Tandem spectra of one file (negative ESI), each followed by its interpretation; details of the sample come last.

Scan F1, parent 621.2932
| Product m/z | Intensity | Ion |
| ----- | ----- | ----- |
| 133.028 | 33 |  |
| 135.045 | 61 | C8H7O2- |
| 161.024 | 999 | C9H5O3- |
| 179.035 | 260 | C9H7O4- |
| 381.082 | 30 |  |
| 535.251 | 27 |  |
| 577.266 | 599 | C30H41O11- loss of C2H4O |
| 577.827 | 22 |  |
| 621.294 | 860 | C32H45O12- (precursor) |
C32H45O12-; most likely C32H46O12 as [M-H]-. No structure assigned. Class: Prenol lipids. Retention 262 s. Energy setting: 30.

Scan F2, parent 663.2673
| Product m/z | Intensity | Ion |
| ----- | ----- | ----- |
| 135.046 | 32 |  |
| 155.033 | 28 |  |
| 161.024 | 451 | C9H5O3- |
| 173.045 | 331 | C7H9O5- |
| 179.034 | 142 | C9H7O4- |
| 327.218 | 250 | C18H31O5- |
| 501.272 | 408 |  |
| 577.260 | 48 |  |
| 619.278 | 999 | C32H43O12- loss of CO2 |
| 619.409 | 36 |  |
C33H43O14-; most likely C33H44O14 as [M-H]-. No structure assigned. Retention 263 s. Energy setting: 30.

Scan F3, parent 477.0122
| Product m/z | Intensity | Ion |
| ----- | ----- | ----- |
| 285.039 | 113 | C15H9O6- loss of C3H5NaO6S |
| 299.056 | 123 | C16H11O6- loss of C2H3NaO6S |
| 313.035 | 619 | C16H9O7- loss of C2H5NaO5S |
| 314.044 | 309 | C16H10O7-• |
| 329.068 | 612 |  |
| 336.024 | 150 | C16H9NaO7-• |
| 351.048 | 271 | C17H12NaO7- loss of CH2O5S |
| 409.029 | 119 |  |
| 415.979 | 262 |  |
| 431.006 | 999 | C17H12NaO10S- loss of CH2O2 |
Ion formula C18H14NaO12S-; adduct and structure open. Class: Flavonoids. Another ion of the same compound would help confirm this. Retention 264 s. Energy setting: 30.

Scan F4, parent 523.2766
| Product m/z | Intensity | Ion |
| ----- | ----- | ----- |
| 197.154 | 58 | C12H21O2- |
| 215.167 | 215 |  |
| 359.208 | 198 | C18H31O7- loss of C6H12O5 |
| 377.220 | 876 | C18H33O8- loss of C6H10O4 |
| 523.278 | 999 | C24H43O12- (precursor) |
C24H43O12-; most likely C24H44O12 as [M-H]-. No structure assigned. Retention 266 s. Energy setting: 30.

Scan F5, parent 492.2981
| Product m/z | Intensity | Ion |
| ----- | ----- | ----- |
| 119.050 | 59 | C8H7O- |
| 163.040 | 58 | C9H7O3- |
| 180.066 | 999 | C9H10NO3- |
| 290.176 | 48 | C17H24NO3- |
| 302.214 | 123 | C19H28NO2- loss of C8H14O5 |
| 330.207 | 208 | C20H28NO3- loss of C7H14O4 |
| 348.217 | 69 | C20H30NO4- loss of C7H12O3 |
| 386.257 | 123 |  |
| 492.296 | 798 | C27H42NO7- (precursor) |
C27H42NO7-; most likely C27H43NO7 as [M-H]-. No structure assigned. Class: Carboxylic acids and derivatives. Retention 266 s. Energy setting: 30.

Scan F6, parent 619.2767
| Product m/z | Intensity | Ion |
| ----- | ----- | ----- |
| 161.024 | 999 | C9H5O3- |
| 179.035 | 239 | C9H7O4- |
| 575.249 | 244 | C30H39O11- loss of C2H4O |
| 619.277 | 904 | C32H43O12- (precursor) |
C32H43O12-; most likely C32H44O12 as [M-H]-. No structure assigned. Retention 267 s. Energy setting: 30.

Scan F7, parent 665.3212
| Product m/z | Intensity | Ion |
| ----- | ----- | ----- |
| 133.030 | 26 |  |
| 161.024 | 411 | C9H5O3- |
| 173.045 | 297 | C7H9O5- |
| 179.035 | 107 | C9H7O4- |
| 329.233 | 193 | C18H33O5- |
| 503.287 | 326 | C25H43O10- loss of C9H6O3 |
| 579.279 | 46 | C30H43O11- loss of C4H6O2 |
| 621.292 | 999 | C32H45O12- loss of C2H4O |
| 621.417 | 23 |  |
| 621.444 | 26 |  |
Ion formula C34H49O13-; adduct and structure open. Retention 270 s. Energy setting: 30.

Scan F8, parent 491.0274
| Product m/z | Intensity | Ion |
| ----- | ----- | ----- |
| 177.020 | 95 |  |
| 287.224 | 48 |  |
| 325.069 | 236 | C16H14NaO6- loss of C3H2O6S |
| 328.059 | 596 | C17H12O7-• |
| 343.082 | 999 | C18H15O7- loss of CHNaO5S |
| 343.983 | 36 |  |
| 429.999 | 121 |  |
| 431.265 | 81 |  |
| 445.019 | 442 | C18H14NaO10S- loss of CH2O2 |
| 449.279 | 168 |  |
Ion formula C19H16NaO12S-; adduct and structure open. Another ion of the same compound would help confirm this. Retention 270 s. Energy setting: 30.

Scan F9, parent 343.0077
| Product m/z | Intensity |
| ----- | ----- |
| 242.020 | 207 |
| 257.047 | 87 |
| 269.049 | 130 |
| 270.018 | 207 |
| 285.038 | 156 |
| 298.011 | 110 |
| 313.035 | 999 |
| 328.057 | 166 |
Unassigned. Retention 272 s. Energy setting: 30.

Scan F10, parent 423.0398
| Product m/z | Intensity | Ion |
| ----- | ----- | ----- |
| 285.041 | 46 | C15H9O6- loss of C3H6O4S |
| 313.036 | 701 | C16H9O7- loss of C2H6O3S |
| 328.059 | 999 | C17H12O7-• |
| 328.172 | 54 |  |
| 343.083 | 254 | C18H15O7- loss of SO3 |
C18H15O10S-; most likely C18H16O10S as [M-H]-. No structure assigned. Class: Flavonoids. Retention 279 s. Energy setting: 30.
Structure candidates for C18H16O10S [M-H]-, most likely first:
- Mikanin 3-O-sulfate, COc1ccc(-c2oc3cc(OC)c(OC)c(O)c3c(=O)c2OS(=O)(=O)O)cc1 (6%)
- Quercetin 7,3',4'-trimethyl ether 3-sulfate, COc1cc(O)c2c(=O)c(OS(=O)(=O)O)c(-c3ccc(OC)c(OC)c3)oc2c1 (4%)
- COc1ccc(-c2oc3cc(OS(=O)(=O)O)c(OC)c(O)c3c(=O)c2OC)cc1 (in silico) (4%)
- not listed (86%)

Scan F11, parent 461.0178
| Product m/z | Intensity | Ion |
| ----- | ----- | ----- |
| 283.026 | 170 |  |
| 295.059 | 209 | C15H12NaO5- loss of C3H2O6S |
| 298.048 | 890 | C16H10O6-• |
| 313.070 | 999 |  |
| 415.010 | 361 | C17H12NaO9S- loss of CH2O2 |
Ion formula C18H14NaO11S-; adduct and structure open. Another ion of the same compound would help confirm this. Retention 280 s. Energy setting: 30.

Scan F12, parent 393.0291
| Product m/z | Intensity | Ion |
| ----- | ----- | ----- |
| 255.029 | 111 |  |
| 283.025 | 673 |  |
| 283.122 | 30 |  |
| 298.049 | 999 | C16H10O6-• |
| 298.141 | 26 |  |
| 313.072 | 203 | C17H13O6- loss of SO3 |
C17H13O9S-; most likely C17H14O9S as [M-H]-. No structure assigned. Retention 288 s. Energy setting: 30.

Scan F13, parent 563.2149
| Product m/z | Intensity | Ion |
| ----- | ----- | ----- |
| 133.029 | 82 | C8H5O2- |
| 134.035 | 30 |  |
| 135.044 | 79 | C8H7O2- |
| 161.024 | 999 | C9H5O3- |
| 162.028 | 85 |  |
| 179.035 | 149 | C9H7O4- |
| 293.009 | 30 |  |
| 381.083 | 34 |  |
| 477.211 | 32 |  |
| 519.225 | 387 | C27H35O10- loss of CO2 |
C28H35O12-; most likely C28H36O12 as [M-H]-. No structure assigned. Retention 290 s. Energy setting: 30.

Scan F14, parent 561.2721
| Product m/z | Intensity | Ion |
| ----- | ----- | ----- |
| 133.029 | 71 | C8H5O2- |
| 135.045 | 92 | C8H7O2- |
| 161.024 | 999 | C9H5O3- |
| 161.098 | 23 |  |
| 161.111 | 37 |  |
| 179.035 | 190 | C9H7O4- |
| 339.072 | 42 | C15H15O9- |
| 561.271 | 537 | C30H41O10- (precursor) |
C30H41O10-; most likely C30H42O10 as [M-H]-. No structure assigned. Retention 290 s. Energy setting: 30.

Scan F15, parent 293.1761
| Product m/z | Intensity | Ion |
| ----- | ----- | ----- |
| 177.092 | 92 | C11H13O2- loss of C6H12O2 |
| 192.115 | 116 | C12H16O2-• |
| 205.123 | 178 | C13H17O2- loss of C4H8O2 |
| 220.147 | 635 | C14H20O2-• |
| 221.155 | 999 | C14H21O2- loss of C3H4O2 |
| 236.106 | 55 |  |
C17H26O4, seen as [M-H]-. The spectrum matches 3-(3,5-Di-tert-butyl-1-hydroxy-4-oxocyclohexa-2,5-dien-1-yl)propanoic acid, CC(C)(C)C1=CC(O)(CCC(=O)O)C=C(C(C)(C)C)C1=O (MSI level 2). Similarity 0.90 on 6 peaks. Retention 291 s. Energy setting: 30.

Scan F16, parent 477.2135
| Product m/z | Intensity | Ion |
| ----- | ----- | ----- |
| 133.029 | 150 | C8H5O2- |
| 135.044 | 93 | C8H7O2- |
| 161.024 | 999 | C9H5O3- |
| 179.035 | 74 | C9H7O4- |
| 477.215 | 117 | C25H33O9- (precursor) |
C25H33O9-; most likely C25H34O9 as [M-H]-. No structure assigned. Retention 294 s. Energy setting: 30.

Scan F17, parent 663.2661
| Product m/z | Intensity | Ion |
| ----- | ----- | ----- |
| 161.024 | 556 | C9H5O3- |
| 619.194 | 148 |  |
| 619.278 | 999 | C32H43O12- loss of CO2 |
C33H43O14-; most likely C33H44O14 as [M-H]-. No structure assigned. Retention 296 s. Energy setting: 30.

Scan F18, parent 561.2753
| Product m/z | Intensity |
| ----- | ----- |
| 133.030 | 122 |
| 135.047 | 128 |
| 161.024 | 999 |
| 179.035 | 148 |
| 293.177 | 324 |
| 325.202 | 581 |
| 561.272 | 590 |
Unknown. Retention 319 s. Energy setting: 30.

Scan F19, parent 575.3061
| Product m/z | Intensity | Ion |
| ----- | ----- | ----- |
| 224.142 | 107 | C13H20O3-• |
| 253.093 | 251 | C9H17O8- |
| 275.201 | 433 | C18H27O2- |
| 293.213 | 999 | C18H29O3- |
Ion formula C28H47O12-; adduct and structure open. Class: Fatty Acyls. Retention 325 s. Energy setting: 30.

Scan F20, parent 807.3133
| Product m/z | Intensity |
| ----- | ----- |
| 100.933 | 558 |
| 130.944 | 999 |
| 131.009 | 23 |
Unknown. Retention 380 s. Energy setting: 30.

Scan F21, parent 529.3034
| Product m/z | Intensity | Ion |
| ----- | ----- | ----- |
| 113.024 | 197 | C5H5O3- |
| 175.023 | 30 |  |
| 249.062 | 84 | C9H13O8- |
| 267.072 | 119 | C9H15O9- |
| 279.233 | 999 | C18H31O2- |
| 279.329 | 26 |  |
| 529.302 | 233 | C27H45O10- (precursor) |
C27H45O10-; most likely C27H46O10 as [M-H]-. No structure assigned. Retention 405 s. Energy setting: 30.
Structure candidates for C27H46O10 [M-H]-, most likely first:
- CCCCCC=CCC=CCCCCCCCC(=O)OCC(O)COC1OC(C(=O)O)C(O)C(O)C1O (16%)
- not listed (84%)

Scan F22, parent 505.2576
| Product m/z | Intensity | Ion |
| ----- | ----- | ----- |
| 113.026 | 34 |  |
| 152.996 | 94 | C3H6O5P- |
| 233.228 | 22 |  |
| 245.041 | 31 |  |
| 249.062 | 32 |  |
| 255.233 | 277 | C16H31O2- |
| 277.218 | 999 | C18H29O2- |
| 277.334 | 25 |  |
| 279.232 | 85 | C18H31O2- |
| 280.238 | 111 |  |
[M-H]- of LPG 18:3, C24H43O9P (rule-based lipid annotation). Retention 418 s. Energy setting: 30.

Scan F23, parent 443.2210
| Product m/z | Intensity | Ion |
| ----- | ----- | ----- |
| 110.985 | 166 | CH4O4P- |
| 167.012 | 356 | C4H8O5P- |
| 177.163 | 47 |  |
| 185.023 | 255 | C4H10O6P- |
| 231.213 | 296 | C17H27- |
| 275.202 | 999 | C18H27O2- loss of C4H9O5P |
| 437.728 | 27 |  |
Ion formula C22H36O7P-; adduct and structure open. Class: Glycerophospholipids. Retention 430 s. Energy setting: 30.

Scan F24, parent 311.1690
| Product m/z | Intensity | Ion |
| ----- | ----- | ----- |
| 119.050 | 27 |  |
| 149.097 | 52 | C10H13O- loss of C7H14O2S |
| 170.004 | 41 |  |
| 183.012 | 999 | C8H7O3S- loss of C9H20 |
| 183.093 | 26 |  |
| 184.020 | 181 | C8H8O3S-• |
| 239.075 | 27 |  |
| 311.168 | 499 | C17H27O3S- (precursor) |
C17H27O3S-; most likely C17H28O3S as [M-H]-. No structure assigned. Class: Benzene and substituted derivatives. Retention 436 s. Energy setting: 30.
Structure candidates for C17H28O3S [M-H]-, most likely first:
- 4-undecan-3-ylbenzenesulfonic acid, CCCCCCCCC(CC)c1ccc(S(=O)(=O)O)cc1 (13%)
- 4-undecan-6-ylbenzenesulfonic acid, CCCCCC(CCCCC)c1ccc(S(=O)(=O)O)cc1 (11%)
- C11-LAS, CCCCCCC(CCCC)c1ccc(S(=O)(=O)O)cc1 (7%)
- 4-undecan-2-ylbenzenesulfonic acid, CCCCCCCCCC(C)c1ccc(S(=O)(=O)O)cc1 (7%)
- not listed (62%)

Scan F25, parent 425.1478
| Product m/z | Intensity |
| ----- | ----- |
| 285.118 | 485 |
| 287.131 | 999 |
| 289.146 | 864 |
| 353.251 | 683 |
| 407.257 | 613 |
No annotation. Retention 438 s. Energy setting: 30.

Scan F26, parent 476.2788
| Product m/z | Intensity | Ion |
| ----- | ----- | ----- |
| 152.996 | 743 | C3H6O5P- |
| 171.006 | 799 | C3H8O6P- |
| 214.045 | 18 |  |
| 402.243 | 240 | C20H37NO5P- loss of C3H6O2 |
| 476.279 | 999 | C23H43NO7P- (precursor) |
Ion formula C23H43NO7P-; adduct and structure open. Class: Glycerophospholipids. Retention 449 s. Energy setting: 30.

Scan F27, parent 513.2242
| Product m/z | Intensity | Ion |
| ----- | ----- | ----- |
| 167.011 | 29 |  |
| 185.022 | 21 |  |
| 277.217 | 999 | C18H29O2- |
| 277.320 | 62 |  |
C23H39NaO9P-; most likely C22H39O7P as [M-H+HCOONa]-. No structure assigned. Class: Glycerophospholipids. Another ion of the same compound would help confirm this. Retention 451 s. Energy setting: 30.

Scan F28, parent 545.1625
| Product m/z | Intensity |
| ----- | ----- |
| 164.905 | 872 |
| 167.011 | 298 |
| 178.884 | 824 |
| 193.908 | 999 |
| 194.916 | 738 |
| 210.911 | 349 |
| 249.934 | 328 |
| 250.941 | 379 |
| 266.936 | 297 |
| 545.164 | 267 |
Unassigned. Retention 452 s. Energy setting: 30.

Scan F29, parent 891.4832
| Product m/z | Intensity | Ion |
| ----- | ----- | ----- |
| 277.217 | 448 | C18H29O2- |
| 445.237 | 999 |  |
| 445.373 | 28 |  |
Ion formula C44H77O14P2-; adduct and structure open. Class: Glycerophospholipids. Another ion of the same compound would help confirm this. Retention 453 s. Energy setting: 30.

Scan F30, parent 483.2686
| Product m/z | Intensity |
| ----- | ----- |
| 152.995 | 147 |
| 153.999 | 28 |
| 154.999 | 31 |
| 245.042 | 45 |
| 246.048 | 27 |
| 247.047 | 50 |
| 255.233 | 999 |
No annotation. Retention 459 s. Energy setting: 30.

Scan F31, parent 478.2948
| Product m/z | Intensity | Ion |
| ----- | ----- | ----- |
| 152.996 | 652 | C3H6O5P- |
| 171.006 | 590 | C3H8O6P- |
| 404.257 | 208 | C20H39NO5P- loss of C3H6O2 |
| 405.175 | 19 |  |
| 478.295 | 999 | C23H45NO7P- (precursor) |
Ion formula C23H45NO7P-; adduct and structure open. Class: Glycerophospholipids. Retention 471 s. Energy setting: 30.

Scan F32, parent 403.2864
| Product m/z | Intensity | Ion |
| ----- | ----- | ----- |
| 117.034 | 999 | C8H5O- |
| 135.044 | 81 | C8H7O2- |
| 161.025 | 122 |  |
| 403.287 | 371 | C25H39O4- (precursor) |
C25H39O4-; most likely C25H40O4 as [M-H]-. No structure assigned. Retention 491 s. Energy setting: 30.
Structure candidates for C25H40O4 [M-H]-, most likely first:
- bis(2-ethylhexyl) 2-phenylpropanedioate, CCCCC(CC)COC(=O)C(C(=O)OCC(CC)CCCC)c1ccccc1 (12%)
- hexadecyl 3-(3,5-dihydroxyphenyl)prop-2-enoate, CCCCCCCCCCCCCCCCOC(=O)C=Cc1cc(O)cc(O)c1 (10%)
- not listed (78%)

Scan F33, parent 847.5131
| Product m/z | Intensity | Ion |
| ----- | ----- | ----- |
| 185.023 | 37 |  |
| 255.233 | 690 | C16H31O2- |
| 422.243 | 29 |  |
| 423.253 | 999 |  |
| 423.347 | 23 |  |
| 423.389 | 22 |  |
| 424.254 | 36 |  |
Ion formula C40H81O14P2-; adduct and structure open. Class: Glycerophospholipids. Another ion of the same compound would help confirm this. Retention 499 s. Energy setting: 30.

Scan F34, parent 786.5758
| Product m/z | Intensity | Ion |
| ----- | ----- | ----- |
| 101.025 | 30 |  |
| 113.024 | 48 | C5H5O3- |
| 119.034 | 37 |  |
| 179.056 | 49 | C6H11O6- |
| 423.247 | 50 |  |
| 560.505 | 345 | C36H66NO3- |
| 578.516 | 92 | C36H68NO4- |
| 740.569 | 999 | C42H78NO9- loss of CH2O2 |
Ion formula C43H80NO11-; adduct and structure open. Class: Sphingolipids. Retention 505 s. Energy setting: 30.

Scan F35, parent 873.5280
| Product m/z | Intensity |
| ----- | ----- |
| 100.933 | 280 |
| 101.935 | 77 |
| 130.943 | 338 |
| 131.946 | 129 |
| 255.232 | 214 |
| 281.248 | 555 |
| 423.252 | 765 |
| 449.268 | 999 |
No annotation. Retention 518 s. Energy setting: 30.

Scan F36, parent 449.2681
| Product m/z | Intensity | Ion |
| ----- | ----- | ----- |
| 281.249 | 999 | C18H33O2- loss of C4H9O5P |
C22H42O7P-; most likely C22H43O7P as [M-H]-. No structure assigned. Class: Glycerophospholipids. Retention 524 s. Energy setting: 30.
Structure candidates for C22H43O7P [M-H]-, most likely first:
- CCCCCCCCC=CCCCCCCCC(=O)OCC(O)COP(=O)(O)OC (47%)
- CCCCCCCCC=CCCCCCCCC(=O)OC(CO)COP(=O)(O)OC (17%)
- (2-methoxy-3-phosphonooxypropyl) (Z)-octadec-9-enoate, CCCCCCCCC=CCCCCCCCC(=O)OCC(COP(=O)(O)O)OC (4%)
- not listed (32%)

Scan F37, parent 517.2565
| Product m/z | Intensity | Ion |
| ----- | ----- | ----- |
| 185.022 | 32 |  |
| 281.249 | 999 | C18H33O2- |
C23H43NaO9P-; most likely C22H43O7P as [M-H+HCOONa]-. No structure assigned. Class: Glycerophospholipids. Another ion of the same compound would help confirm this. Retention 528 s. Energy setting: 30.

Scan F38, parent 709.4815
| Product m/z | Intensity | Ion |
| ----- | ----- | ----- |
| 193.052 | 27 |  |
| 277.217 | 27 |  |
| 278.220 | 39 |  |
| 279.233 | 999 | C18H31O2- |
| 280.232 | 22 |  |
| 349.277 | 29 |  |
| 447.256 | 66 |  |
| 709.484 | 52 | C40H70O8P- (precursor) |
C40H70O8P-; most likely C40H71O8P as [M-H]-. No structure assigned. Class: Glycerophospholipids. Retention 543 s. Energy setting: 30.
Structure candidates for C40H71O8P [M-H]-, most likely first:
- CCCCCC=CCC=CCCCCCCCC(=O)OCC(COP(=O)(O)OC)OC(=O)CCCCCCCC=CCC=CCCCCC (26%)
- CCCCC=CCC=CCCCCCCCC(=O)OCC(COP(=O)(O)OCC)OC(=O)CCCCCCCC=CCC=CCCCCC (13%)
- CCC=CCC=CCC=CCCCCCCCCCC(=O)OC(COC(=O)CCCCCCCC=CCCCCCC)COP(=O)(O)OC (8%)
- CCCC=CCC=CCCCCCCCC(=O)OCC(COP(=O)(O)OCCC)OC(=O)CCCCCCCC=CCC=CCCCCC (4%)
- not listed (49%)

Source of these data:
Source: Ipomoea batatas
Mass spectrometer: Shimadzu LCMS-9030
Extract: 80% methanol
Method: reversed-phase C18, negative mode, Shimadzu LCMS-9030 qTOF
Material: leaves
Strain: Bellevue
This injection: sample source: leaves Biological Replication; chromatography: Reversed phase; Shim pack Velox C18 (100 x 2.1 mm, 2.7 um)
Project: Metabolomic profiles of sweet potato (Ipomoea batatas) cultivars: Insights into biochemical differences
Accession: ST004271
